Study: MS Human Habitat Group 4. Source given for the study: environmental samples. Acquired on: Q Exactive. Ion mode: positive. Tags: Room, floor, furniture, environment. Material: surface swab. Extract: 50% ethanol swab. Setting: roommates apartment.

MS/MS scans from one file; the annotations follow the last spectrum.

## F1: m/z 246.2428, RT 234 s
strong (>30%): 246.242 [precursor]
medium (5-30%): 83.086 [C6H11+] 97.102 [C7H13+] 111.117 [C8H15+]
weak (<5%): 84.089 85.102 [C6H13+] 98.105 124.087 125.133 [C9H17+] 185.190 [C12H25O+]
## F2: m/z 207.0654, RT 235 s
strong (>30%): 179.070 [C10H11O3+] 207.065 [precursor]
medium (5-30%): 91.055 [C7H7+] 119.049 [C8H7O+] 121.065 [C8H9O+] 147.044 [C9H7O2+] 149.060 [C9H9O2+] 151.075 [C9H11O2+] 164.047 [C9H8O3+•] 177.054 [C10H9O3+]
## F3: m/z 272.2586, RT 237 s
strong (>30%): 272.258 [precursor]
medium (5-30%): 212.201 [C13H26NO+] 256.263
weak (<5%): 81.070 [C6H9+] 83.086 [C6H11+] 95.086 [C7H11+] 97.102 [C7H13+] 109.101 [C8H13+] 254.247 [C16H32NO+] 255.214
## F4: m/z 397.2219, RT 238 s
strong (>30%): 97.102 [C7H13+] 125.096 [C8H13O+] 175.039 [C10H7O3+] 189.112 [C9H17O4+] 227.127 [C12H19O4+] 245.116 397.220 [precursor]
medium (5-30%): 107.086 [C8H11+] 245.138 [C12H21O5+] 327.086
## F5: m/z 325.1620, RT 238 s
strong (>30%): 325.162 [precursor]
medium (5-30%): 81.070 [C6H9+] 93.070 [C7H9+] 95.086 [C7H11+] 99.044 [C5H7O2+] 107.086 [C8H11+] 109.101 [C8H13+] 123.081 [C8H11O+] 149.060 [C9H9O2+] 303.089
## F6: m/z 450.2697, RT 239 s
strong (>30%): 125.096 [C8H13O+] 189.112 [C9H17O4+] 227.127 [C12H19O4+] 245.138 [C12H21O5+] 415.232 [C21H35O8+]
medium (5-30%): 97.101 [C7H13+] 171.101 [C9H15O3+] 228.131 246.141 397.221 [C21H33O7+]
## F7: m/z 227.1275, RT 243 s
strong (>30%): 97.102 [C7H13+] 109.101 [C8H13+] 125.096 [C8H13O+] 227.127 [precursor]
medium (5-30%): 81.070 [C6H9+] 83.086 [C6H11+] 95.086 [C7H11+] 107.086 [C8H11+] 175.148 189.112 [C9H17O4+]
## F8: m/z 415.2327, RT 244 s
strong (>30%): 97.102 [C7H13+] 125.096 [C8H13O+] 189.112 [C9H17O4+] 227.127 [C12H19O4+] 415.232 [precursor]
medium (5-30%): 83.086 [C6H11+] 107.086 [C8H11+] 126.099 171.101 [C9H15O3+] 397.221 [C21H33O7+]
## F9: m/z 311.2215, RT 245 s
strong (>30%): 95.086 [C7H11+] 159.080 [C11H11O+] 275.200 [C18H27O2+] 293.210 [C18H29O3+]
medium (5-30%): 99.081 [C6H11O+] 107.086 [C8H11+] 109.101 [C8H13+] 125.096 [C8H13O+] 139.112 [C9H15O+] 311.220 [precursor]
## F10: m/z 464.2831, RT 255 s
strong (>30%): 125.096 [C8H13O+] 189.112 [C9H17O4+] 203.127 [C10H19O4+] 205.099 215.128 [C11H19O4+] 227.127 [C12H19O4+] 241.143 [C13H21O4+] 245.138 [C12H21O5+] 259.154 [C13H23O5+] 429.248 [C22H37O8+]
## F11: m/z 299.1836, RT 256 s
strong (>30%): 101.060 [C5H9O2+] 111.044 [C6H7O2+] 129.055 [C6H9O3+] 135.117 [C10H15+] 153.127 [C10H17O+]
medium (5-30%): 83.050 [C5H7O+] 107.086 [C8H11+] 147.065 [C6H11O4+] 226.216 299.183 [precursor]
## F12: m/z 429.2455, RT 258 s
strong (>30%): 83.086 [C6H11+] 97.102 [C7H13+] 107.086 [C8H11+] 121.101 [C9H13+] 125.096 [C8H13O+] 139.112 [C9H15O+] 189.112 [C9H17O4+] 227.127 [C12H19O4+] 245.138 [C12H21O5+] 395.280
## F13: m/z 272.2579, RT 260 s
strong (>30%): 272.259 [precursor]
medium (5-30%): 127.112 [C8H15O+]
weak (<5%): 81.070 [C6H9+] 83.086 [C6H11+] 95.086 [C7H11+] 97.101 [C7H13+] 109.101 [C8H13+] 114.128 212.204 254.248 [C16H32NO+]
## F14: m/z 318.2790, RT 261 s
strong (>30%): 91.055 [C7H7+] 118.086 226.216 [C14H28NO+] 318.278 [precursor]
medium (5-30%): 95.086 [C7H11+] 155.106 183.174 [C12H23O+] 228.232 [C14H30NO+] 238.216 [C15H28NO+] 283.274
## F15: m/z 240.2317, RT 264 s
strong (>30%): 240.232 [precursor]
medium (5-30%): 214.216 [C13H28NO+]
weak (<5%): 81.070 [C6H9+] 83.086 [C6H11+] 85.102 [C6H13+] 95.086 [C7H11+] 109.101 [C8H13+] 121.103 123.117 [C9H15+] 183.174 [C12H23O+]
## F16: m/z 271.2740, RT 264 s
strong (>30%): 240.232 [C15H30NO+] 271.274 [precursor]
medium (5-30%): 241.235 254.247 [C16H32NO+]
weak (<5%): 95.086 109.101 183.174 242.238 255.251
## F17: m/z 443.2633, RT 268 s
strong (>30%): 97.101 [C7H13+] 107.086 [C8H11+] 125.096 [C8H13O+] 135.117 [C10H15+] 153.127 [C10H17O+] 189.112 [C9H17O4+] 217.143 [C11H21O4+] 227.127 [C12H19O4+] 255.158 [C14H23O4+] 443.263 [precursor]
## F18: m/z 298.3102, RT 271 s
strong (>30%): 298.310 [precursor]
medium (5-30%): 226.216 [C14H28NO+] 240.232 [C15H30NO+] 262.193
weak (<5%): 81.070 [C6H9+] 83.086 [C6H11+] 95.086 [C7H11+] 109.101 [C8H13+] 227.220 264.189
## F19: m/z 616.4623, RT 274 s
strong (>30%): 117.091 [C6H13O2+] 175.133 [C9H19O3+]
medium (5-30%): 89.060 [C4H9O2+] 99.081 [C6H11O+] 115.076 [C6H11O2+] 118.094 133.086 227.127 [C12H19O4+] 233.174 [C12H25O4+]
weak (<5%): 291.217 [C15H31O5+]
## F20: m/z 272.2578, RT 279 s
strong (>30%): 272.258 [precursor]
medium (5-30%): 104.071 [C4H10NO2+] 211.205 [C14H27O+] 240.232 [C15H30NO+] 241.235 254.247 [C16H32NO+]
weak (<5%): 95.086 [C7H11+] 97.101 [C7H13+] 100.076 [C5H10NO+] 141.996

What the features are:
F1 (246.2428): Composition C14H32NO2+; not identified further.
F2 (207.0654): Composition C11H11O4+; not identified further. (p = 1.00).
Candidates, with the chance of each: 4-(hydroxymethyl)-5,7-dimethoxy-3H-2-benzofuran-1-one, COc1cc(OC)c2c(c1CO)COC2=O as [M+H-H2O]+: 7% | 5,7-dimethoxy-1-benzofuran-2-carbaldehyde, COc1cc(OC)c2oc(C=O)cc2c1 as [M+H]+: 4% | none of these: 89%
F3 (272.2586): Composition C16H34NO2+; not identified further. (p = 1.00)
F4 (397.2219): Composition C21H33O7+; not identified further. This ion alone may not settle the call.
F5 (325.1620): Composition C15H26NaO6+; not identified further. This ion alone may not settle the call. (p = 0.98)
F6 (450.2697): Best ion formula, uncertain: C21H40NO9+.
F7 (227.1275): Composition C12H19O4+; not identified further. May be an in-source fragment.
F8 (415.2327): Composition C21H35O8+; not identified further. (p = 0.94)
F9 (311.2215): Composition C18H31O4+; not identified further. (p = 1.00)
F10 (464.2831): Composition C22H42NO9+; not identified further.
F11 (299.1836): Composition C16H27O5+; not identified further. (p = 1.00)
F12 (429.2455): Composition C22H37O8+; not identified further. (p = 0.98)
F13 (272.2579): Composition C16H34NO2+; not identified further.
F14 (318.2790): Composition C21H36NO+; not identified further.
F15 (240.2317): Composition C15H30NO+; not identified further.
F16 (271.2740): Composition C16H35N2O+; not identified further. (p = 1.00)
F17 (443.2633): Composition C23H39O8+; not identified further. May be an in-source fragment.
F18 (298.3102): Composition C19H40NO+; not identified further.
F19 (616.4623): PPG (10), CC(O)COC(C)COC(C)COC(C)COC(C)COC(C)COC(C)COC(C)COC(C)COC(C)CO or a close isomer (C30H62O11, [M+NH4]+). Class: Organooxygen compounds.
Candidates for C30H62O11 [M+NH4]+, with the chance of each: PPG (10), CC(O)COC(C)COC(C)COC(C)COC(C)COC(C)COC(C)COC(C)COC(C)COC(C)CO: 46% | CC(O)COC(C)COC(C)COC(C)COC(C)COCC(C)OCC(C)OCC(C)OCC(C)OCC(C)O: 10% | none of these: 44%
F20 (272.2578): Composition C16H34NO2+; not identified further.
